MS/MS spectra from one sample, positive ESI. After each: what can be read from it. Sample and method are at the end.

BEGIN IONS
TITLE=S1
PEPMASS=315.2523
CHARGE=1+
67.0545 51 C5H7+
69.0701 20 C5H9+
81.0700 100 C6H9+
83.0856 10 C6H11+
85.0649 10 C5H9O+
95.0854 93 C7H11+
107.0853 23 C8H11+
109.1013 51 C8H13+
121.1011 30 C9H13+
123.1167 32 C9H15+
133.1009 10 C10H13+
135.1166 24 C10H15+
137.1324 17 C10H17+
147.1169 17 C11H15+
149.1327 9 C11H17+
161.1326 17 C12H17+
167.0335 8
179.1431 16
243.2113 9 C18H27+
261.2209 27 C18H29O+
279.2321 76 C18H31O2+
297.2422 24 C18H33O3+
END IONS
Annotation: Ion C18H35O4+, likely [M+H]+ of C18H34O4; structure open. (p = 0.80). RT = 5.4 min.
Candidates for C18H34O4 [M+H]+, with the chance of each: 18-hydroxy-(9,10)-epoxy-octadecanoate, O=C(O)CCCCCCCC1OC1CCCCCCCCO: 0.10; other: 0.90

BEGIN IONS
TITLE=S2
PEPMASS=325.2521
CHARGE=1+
81.0700 5 C6H9+
93.0698 5 C7H9+
95.0856 7 C7H11+
105.0699 5 C8H9+
107.0856 5 C8H11+
109.1012 5 C8H13+
119.0854 6 C9H11+
121.1012 6 C9H13+
135.1169 5 C10H15+
145.1011 6 C11H13+
149.1324 4 C11H17+
159.1168 6 C12H15+
199.1479 5 C15H19+
213.1633 6 C16H21+
215.1795 12 C16H23+
251.1791 4 C19H23+
265.1943 5 C20H25+
267.2098 5 C20H27+
281.2259 14 C21H29+
307.2413 55 C23H31+
308.2448 7
325.2521 100 C23H33O+ (precursor)
END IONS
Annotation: Composition C23H33O+; not identified further. (p = 0.95). RT = 5.4 min

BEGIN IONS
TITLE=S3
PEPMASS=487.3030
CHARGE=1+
81.0700 6 C6H9+
93.0698 7 C7H9+
95.0855 14 C7H11+
105.0696 5 C8H9+
107.0855 16 C8H11+
109.1013 17 C8H13+
119.0856 6 C9H11+
121.1010 11 C9H13+
135.1169 5 C10H15+
145.1017 4 C11H13+
149.0965 7 C10H13O+
159.1165 6 C12H15+
161.1322 5 C12H17+
171.1174 4 C13H15+
173.1327 5 C13H17+
175.1486 6 C13H19+
185.1327 5 C14H17+
187.1480 11 C14H19+
199.1472 6 C15H19+
446.2044 11
469.2880 4
487.3009 100 C27H44NaO6+ (precursor)
END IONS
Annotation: Ion C27H44NaO6+, likely [M+Na]+ of C27H44O6; structure open. (p = 0.91). RT = 5.4 min

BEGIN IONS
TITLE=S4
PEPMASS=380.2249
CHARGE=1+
69.0701 12 C5H9+
75.0265 87 C3H7S+
81.0701 8 C6H9+
85.0650 5 C5H9O+
92.0529 35 C3H10NS+
95.0856 9 C7H11+
107.0851 6 C8H11+
109.1002 4
111.1168 9 C8H15+
139.1118 8 C9H15O+
141.1247 4
145.1010 5 C11H13+
151.0753 100 C9H11O2+
163.0750 6 C10H11O2+
177.0902 9 C11H13O2+
191.1070 56 C12H15O2+
194.1538 4 C12H20NO+
203.1062 5 C13H15O2+
230.1570 76 C12H24NOS+
242.1574 6 C13H24NOS+
254.2092 4
271.1686 18 C18H23O2+
END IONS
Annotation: Ion C21H34NO3S+, likely [M+H]+ of C21H33NO3S; structure open. Class: Benzopyrans. (p = 0.98). RT = 5.4 min.
Candidates for C21H33NO3S [M+H]+, with the chance of each: CSCCNC(=O)C(C)CCCC1(C)CCc2cc(O)c(C)c(C)c2O1 (in silico): 0.21; other: 0.79

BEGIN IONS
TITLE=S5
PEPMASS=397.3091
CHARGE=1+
81.0701 18 C6H9+
93.0698 11 C7H9+
95.0855 17 C7H11+
105.0697 11 C8H9+
107.0853 14 C8H11+
109.1014 15 C8H13+
119.0855 12 C9H11+
121.1011 11 C9H13+
131.0856 10 C10H11+
133.1012 12 C10H13+
135.1167 10 C10H15+
145.1005 15 C11H13+
147.1162 18 C11H15+
159.1170 19 C12H15+
161.1324 14 C12H17+
173.1328 15 C13H17+
199.1475 9 C15H19+
241.1944 9 C18H25+
255.2101 12 C19H27+
355.2629 10 C24H35O2+
379.3015 11
397.3100 100 C27H41O2+ (precursor)
END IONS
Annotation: Composition C27H41O2+; not identified further. Class: Steroids and steroid derivatives. (p = 1.00). RT = 5.4 min.
Candidates, with the chance of each: 3beta,7alpha-Dihydroxy-5-cholestenoate, CC(CCCC(C)C1CCC2C3C(O)C=C4CC(O)CCC4(C)C3CCC12C)C(=O)O as [M+H-2H2O]+: 0.22; CC(CCCC(C)C1CCC2C3C=CC4=CC(O)CCC4(C)C3CCC12C)C(=O)O as [M+H-H2O]+: 0.04; 3beta,4beta-dihydroxycholest-5-en-26-oate, CC(CCCC(C)C1CCC2C3CC=C4C(O)C(O)CCC4(C)C3CCC12C)C(=O)O as [M+H-2H2O]+: 0.04; other: 0.70

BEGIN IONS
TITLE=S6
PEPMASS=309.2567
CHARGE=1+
81.0700 5 C6H9+
93.0698 4 C7H9+
95.0855 5 C7H11+
105.0698 5 C8H9+
107.0855 7 C8H11+
109.1011 4 C8H13+
119.0856 3 C9H11+
121.1012 4 C9H13+
133.1010 3 C10H13+
145.1011 44 C11H13+
147.1168 8 C11H15+
149.1324 19 C11H17+
159.1169 6 C12H15+
161.1325 7 C12H17+
163.1481 2 C12H19+
187.1482 3 C14H19+
199.1479 9 C15H19+
201.1636 13 C15H21+
213.1637 8 C16H21+
215.1795 11 C16H23+
227.1795 7 C17H23+
309.2571 100 C23H33+ (precursor)
END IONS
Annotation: Composition C23H33+; not identified further. Possibly formed in the source. (p = 0.97). RT = 5.4 min

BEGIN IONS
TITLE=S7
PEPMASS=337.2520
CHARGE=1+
81.0699 8 C6H9+
95.0854 10 C7H11+
107.0855 10 C8H11+
131.0855 6 C10H11+
143.0854 9 C11H11+
145.1012 14 C11H13+
157.1010 6 C12H13+
171.1168 8 C13H15+
183.1170 7 C14H15+
199.1480 10 C15H19+
209.1324 25 C16H17+
211.1478 8 C16H19+
223.1480 7 C17H19+
225.1637 10 C17H21+
227.1431 19 C16H19O+
237.1638 10 C18H21+
255.1742 22 C18H23O+
281.1909 6 C20H25O+
293.2258 8 C22H29+
309.2570 21 C23H33+
319.2418 35 C24H31+
337.2535 100 C24H33O+ (precursor)
END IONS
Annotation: Composition C24H33O+; not identified further. Possibly formed in the source. (p = 0.90). RT = 5.4 min

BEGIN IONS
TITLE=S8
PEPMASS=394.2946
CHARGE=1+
81.0700 7 C6H9+
95.0857 9 C7H11+
107.0854 6 C8H11+
109.1011 6 C8H13+
121.1011 6 C9H13+
133.1011 7 C10H13+
145.1011 11 C11H13+
147.1171 9 C11H15+
159.1165 8 C12H15+
161.1328 9 C12H17+
199.1480 8 C15H19+
213.1640 6 C16H21+
271.2055 7
295.2413 12
305.2269 9 C23H29+
311.2631 12
313.2521 8
323.2366 42 C23H31O+
341.2476 100 C23H33O2+
342.2509 11
357.2702 8
359.2578 44 C23H35O3+
END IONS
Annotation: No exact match. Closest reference: ChenoDeoxyCholic acid, CC(CCC(=O)O)C1CCC2C3C(O)CC4CC(O)CCC4(C)C3CCC12C ([M+NH4]+ 410.3265), shifted by -16.0313 (-CH4). That gives C23H36O4 ([M+NH4]+). Treat the relationship as a lead only. RT = 5.4 min

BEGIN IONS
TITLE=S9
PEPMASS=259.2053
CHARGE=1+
81.0701 15 C6H9+
91.0543 15 C7H7+
95.0856 15 C7H11+
105.0699 34 C8H9+
117.0698 15 C9H9+
119.0855 14 C9H11+
131.0852 18 C10H11+
133.1013 18 C10H13+
143.0858 23 C11H11+
145.1012 25 C11H13+
147.1165 23 C11H15+
157.1010 16 C12H13+
159.1166 16 C12H15+
161.1328 30 C12H17+
171.1168 19 C13H15+
173.1326 21 C13H17+
175.1479 13 C13H19+
185.1321 14 C14H17+
199.1481 16 C15H19+
213.1645 14 C16H21+
241.1948 41 C18H25+
259.2054 100 C18H27O+ (precursor)
END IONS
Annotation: Composition C18H27O+; not identified further. Class: Fatty Acyls. (p = 1.00). RT = 5.5 min

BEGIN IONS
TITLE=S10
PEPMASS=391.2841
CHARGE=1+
81.0701 12 C6H9+
95.0856 10 C7H11+
109.1013 11 C8H13+
121.1010 12 C9H13+
145.1010 48 C11H13+
147.1170 13 C11H15+
149.1326 22 C11H17+
159.1166 14 C12H15+
161.1327 14 C12H17+
199.1481 16 C15H19+
201.1637 16 C15H21+
213.1641 13 C16H21+
215.1793 14 C16H23+
309.2570 100 C23H33+
310.2600 7
319.2419 13 C24H31+
333.1728 11
337.2535 29 C24H33O+
351.1843 28
355.2632 70 C24H35O2+
369.1949 15
373.2737 31 C24H37O3+
END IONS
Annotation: Level 2: 12-Ketolithocholic acid | C24H38O4 | [M+H]+ | CC(CCC(=O)O)C1CCC2C3CCC4CC(O)CCC4(C)C3CC(=O)C12C. RT = 5.5 min

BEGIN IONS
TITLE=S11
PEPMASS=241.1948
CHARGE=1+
69.0703 4 C5H9+
71.0858 8 C5H11+
82.8739 2
91.0540 3 C7H7+
105.0699 4 C8H9+
117.0697 9 C9H9+
129.0695 15 C10H9+
131.0856 12 C10H11+
133.1010 3 C10H13+
143.0851 16 C11H11+
145.1005 7 C11H13+
147.1166 4 C11H15+
157.1010 17 C12H13+
159.1168 8 C12H15+
169.1012 3 C13H13+
171.1172 28 C13H15+
171.8210 2
173.1324 19 C13H17+
185.1325 26 C14H17+
199.1478 19 C15H19+
215.9722 3
241.1951 100 C18H25+ (precursor)
END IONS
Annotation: Composition C18H25+; not identified further. (p = 0.99). RT = 5.5 min

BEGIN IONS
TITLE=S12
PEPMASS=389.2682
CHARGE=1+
105.0698 8 C8H9+
107.0854 9 C8H11+
109.1013 6 C8H13+
119.0854 8 C9H11+
133.1008 8 C10H13+
145.1011 30 C11H13+
147.1168 70 C11H15+
159.1169 9 C12H15+
161.1327 9 C12H17+
165.1274 8 C11H17O+
197.1323 6 C15H17+
199.1479 14 C15H19+
211.1477 10 C16H19+
213.1639 13 C16H21+
229.1585 6 C16H21O+
243.1377 6 C16H19O2+
307.2414 16 C23H31+
325.2522 100 C23H33O+
326.2550 10
335.2364 14 C24H31O+
353.2474 27 C24H33O2+
371.2582 48 C24H35O3+
END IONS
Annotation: Composition C24H37O4+; not identified further. (p = 1.00). RT = 5.5 min

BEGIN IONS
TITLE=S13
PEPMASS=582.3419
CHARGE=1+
146.0600 100 C9H8NO+
147.0638 4
174.0549 50 C10H8NO2+
192.0654 71 C10H10NO3+
END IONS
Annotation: Composition C34H48NO7+; not identified further. (p = 0.98). RT = 5.5 min

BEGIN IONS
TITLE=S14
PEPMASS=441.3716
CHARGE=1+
81.0699 43 C6H9+
93.0699 27 C7H9+
95.0855 100 C7H11+
107.0854 43 C8H11+
109.1012 55 C8H13+
111.0802 24 C7H11O+
119.0856 26 C9H11+
121.1010 46 C9H13+
123.1167 45 C9H15+
133.1010 21 C10H13+
135.1166 35 C10H15+
147.1166 22 C11H15+
149.0961 95 C10H13O+
149.1323 25 C11H17+
161.1322 25 C12H17+
163.1480 31 C12H19+
165.0912 40 C10H13O2+
175.1480 25 C13H19+
187.1482 20 C14H19+
189.1273 30 C13H17O+
189.1637 18 C14H21+
203.1793 33 C15H23+
END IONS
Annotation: Composition C30H49O2+; not identified further. (p = 1.00). RT = 5.5 min

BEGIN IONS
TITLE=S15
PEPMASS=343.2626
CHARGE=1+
67.0544 5 C5H7+
69.0703 5 C5H9+
81.0698 6 C6H9+
93.0702 5 C7H9+
95.0855 17 C7H11+
105.0700 12 C8H9+
107.0855 11 C8H11+
109.1015 9 C8H13+
111.0805 23 C7H11O+
119.0853 13 C9H11+
121.1009 6 C9H13+
135.1165 5 C10H15+
145.1011 18 C11H13+
147.1167 6 C11H15+
159.1167 5 C12H15+
171.1177 5 C13H15+
199.1482 5 C15H19+
211.1481 5 C16H19+
307.2400 5
325.2170 6
325.2522 25 C23H33O+
343.2631 100 C23H35O2+ (precursor)
END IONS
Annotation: Composition C23H35O2+; not identified further. (p = 1.00). RT = 5.5 min

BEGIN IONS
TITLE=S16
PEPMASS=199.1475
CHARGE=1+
55.0546 2 C4H7+
69.0702 2 C5H9+
74.0967 21
83.0858 2 C6H11+
91.0543 6 C7H7+
100.0756 7
115.9640 2
117.9593 10
119.0854 2 C9H11+
129.0698 5 C10H9+
131.0855 3 C10H11+
134.0378 1
135.9695 5
142.0777 3
143.0853 15 C11H11+
145.1015 3 C11H13+
155.0850 2 C12H11+
156.0935 2
157.1012 32 C12H13+
171.1174 11 C13H15+
184.1250 2
199.1481 100 C15H19+ (precursor)
END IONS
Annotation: Composition C15H19+; not identified further. (p = 1.00). RT = 5.5 min

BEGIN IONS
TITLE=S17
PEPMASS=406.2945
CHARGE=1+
91.9144 3
121.1013 5 C9H13+
145.1011 20 C11H13+
147.1168 36 C11H15+
149.0963 5 C10H13O+
159.1169 7 C12H15+
199.1475 4 C15H19+
201.1639 5 C15H21+
211.1483 5 C16H19+
277.1911 4
295.2914 4
325.2523 85 C23H33O+
326.2543 6
335.2365 15 C24H31O+
353.2472 21 C24H33O2+
371.2578 100 C24H35O3+
372.2628 12
389.2687 18 C24H37O4+
END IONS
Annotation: Composition C24H40NO4+; not identified further. (p = 1.00). RT = 5.5 min

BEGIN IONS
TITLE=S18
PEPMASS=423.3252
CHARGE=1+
69.0703 7 C5H9+
81.0700 12 C6H9+
93.0698 8 C7H9+
95.0854 23 C7H11+
105.0699 8 C8H9+
107.0852 13 C8H11+
109.1013 15 C8H13+
119.0854 9 C9H11+
121.1011 16 C9H13+
123.1168 7 C9H15+
133.1011 13 C10H13+
135.1165 10 C10H15+
147.1168 13 C11H15+
149.0961 100 C10H13O+
150.0995 8
159.1164 15 C12H15+
161.1326 9 C12H17+
189.1276 45 C13H17O+
189.1637 8 C14H21+
201.1633 14 C15H21+
203.1795 11 C15H23+
423.3234 9 C29H43O2+ (precursor)
END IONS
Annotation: Composition C29H43O2+; not identified further. (p = 0.99). RT = 5.5 min

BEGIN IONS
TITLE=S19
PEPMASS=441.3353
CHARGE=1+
69.0700 9 C5H9+
81.0701 10 C6H9+
93.0701 4 C7H9+
95.0855 14 C7H11+
107.0856 5 C8H11+
109.1010 14 C8H13+
119.0851 4 C9H11+
121.1010 8 C9H13+
123.1168 3
135.1167 3
147.1163 3
149.0961 100 C10H13O+
149.1324 3
161.1327 5 C12H17+
165.0909 9 C10H13O2+
175.1110 4
189.1275 4
203.1794 4
423.3265 8 C29H43O2+
441.3372 10 C29H45O3+ (precursor)
END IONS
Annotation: Composition C29H45O3+; not identified further. (p = 1.00). RT = 5.6 min

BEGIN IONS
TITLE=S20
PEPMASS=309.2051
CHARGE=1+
67.0544 3 C5H7+
71.0857 6 C5H11+
81.0699 7 C6H9+
93.0696 4 C7H9+
95.0854 5 C7H11+
99.0806 3 C6H11O+
109.1012 3 C8H13+
123.0441 16 C7H7O2+
193.1222 9 C12H17O2+
245.0467 5
291.1949 63 C18H27O3+
292.1974 3
309.2055 100 C18H29O4+ (precursor)
END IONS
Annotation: Composition C18H29O4+; not identified further. (p = 0.96). RT = 5.6 min

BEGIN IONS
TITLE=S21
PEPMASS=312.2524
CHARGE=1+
55.0546 10 C4H7+
67.0546 17 C5H7+
69.0701 11 C5H9+
79.0543 9 C6H7+
81.0701 25 C6H9+
93.0698 18 C7H9+
95.0855 20 C7H11+
97.1011 11 C7H13+
99.0803 10 C6H11O+
107.0853 13 C8H11+
109.1013 11 C8H13+
119.0853 9 C9H11+
121.1011 12 C9H13+
125.0958 12 C8H13O+
133.1006 8 C10H13+
140.1431 10 C9H18N+
147.1167 9 C11H15+
276.2318 10 C18H30NO+
277.2159 15 C18H29O2+
292.2268 21
294.2425 100 C18H32NO2+
312.2523 31 C18H34NO3+ (precursor)
END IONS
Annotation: Composition C18H34NO3+; not identified further. (p = 0.97). RT = 5.6 min

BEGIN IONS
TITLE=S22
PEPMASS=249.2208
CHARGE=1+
55.0547 13 C4H7+
67.0546 47 C5H7+
69.0701 19 C5H9+
79.0544 12 C6H7+
81.0700 56 C6H9+
83.0857 11 C6H11+
91.0542 13 C7H7+
93.0698 26 C7H9+
95.0855 62 C7H11+
105.0699 11 C8H9+
107.0854 22 C8H11+
109.1011 36 C8H13+
119.0853 14 C9H11+
121.1010 33 C9H13+
123.1168 15 C9H15+
133.1008 16 C10H13+
135.1168 37 C10H15+
137.0958 24 C9H13O+
147.1168 11 C11H15+
149.1324 26 C11H17+
231.2107 31 C17H27+
249.2211 100 C17H29O+ (precursor)
END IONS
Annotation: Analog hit: FA 16:1 | [M+H-H2O]+ | delta +12.0000 | +C. Ion formula C17H29O+. The link is tentative. RT = 5.6 min

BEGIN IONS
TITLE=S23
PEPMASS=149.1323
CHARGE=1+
55.0547 3 C4H7+
67.0545 16 C5H7+
69.0702 9 C5H9+
79.0544 20 C6H7+
81.0700 43 C6H9+
82.0734 2
83.0856 3 C6H11+
91.0542 4 C7H7+
93.0698 51 C7H9+
95.0855 6 C7H11+
105.0698 3 C8H9+
107.0854 44 C8H11+
121.1011 19 C9H13+
149.1324 100 C11H17+ (precursor)
END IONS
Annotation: Composition C11H17+; not identified further. (p = 1.00). RT = 5.6 min

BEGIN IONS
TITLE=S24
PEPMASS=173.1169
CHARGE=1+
55.0548 6 C4H7+
57.0702 3
59.0496 6 C3H7O+
67.0546 90 C5H7+
81.0700 10 C6H9+
83.0856 8 C6H11+
85.0649 3
91.0541 8 C7H7+
95.0857 6 C7H11+
109.1012 100 C8H13+
110.1043 4
111.0806 3
117.0699 6
119.0856 6 C9H11+
131.0855 21
145.1012 6
146.0600 39
150.0138 5
155.1066 4 C9H15O2+
173.1174 7 C9H17O3+ (precursor)
END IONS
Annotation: Ion C9H17O3+, likely [M+H]+ of C9H16O3; structure open. (p = 0.95). RT = 5.6 min

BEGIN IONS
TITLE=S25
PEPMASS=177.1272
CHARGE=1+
67.0545 8 C5H7+
69.0702 3 C5H9+
79.0543 9 C6H7+
81.0700 15 C6H9+
91.0541 8 C7H7+
93.0698 21 C7H9+
95.0490 4 C6H7O+
95.0854 6 C7H11+
97.0648 4 C6H9O+
105.0698 5 C8H9+
107.0854 9 C8H11+
117.0698 9 C9H9+
119.0855 3 C9H11+
121.1010 8 C9H13+
131.0854 10 C10H11+
133.1011 13 C10H13+
135.0804 5 C9H11O+
135.1167 6 C10H15+
149.0964 3 C10H13O+
149.1324 13 C11H17+
159.1168 26 C12H15+
177.1272 100 C12H17O+ (precursor)
END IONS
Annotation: Composition C12H17O+; not identified further. (p = 1.00). RT = 5.6 min

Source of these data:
Sample origin: Homo sapiens
Instrument: Q Exactive
Preparation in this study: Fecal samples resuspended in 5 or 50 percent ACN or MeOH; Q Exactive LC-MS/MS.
Extract: 5% acetonitrile
Material: feces
Dataset: Fecal characterization test dataset
MassIVE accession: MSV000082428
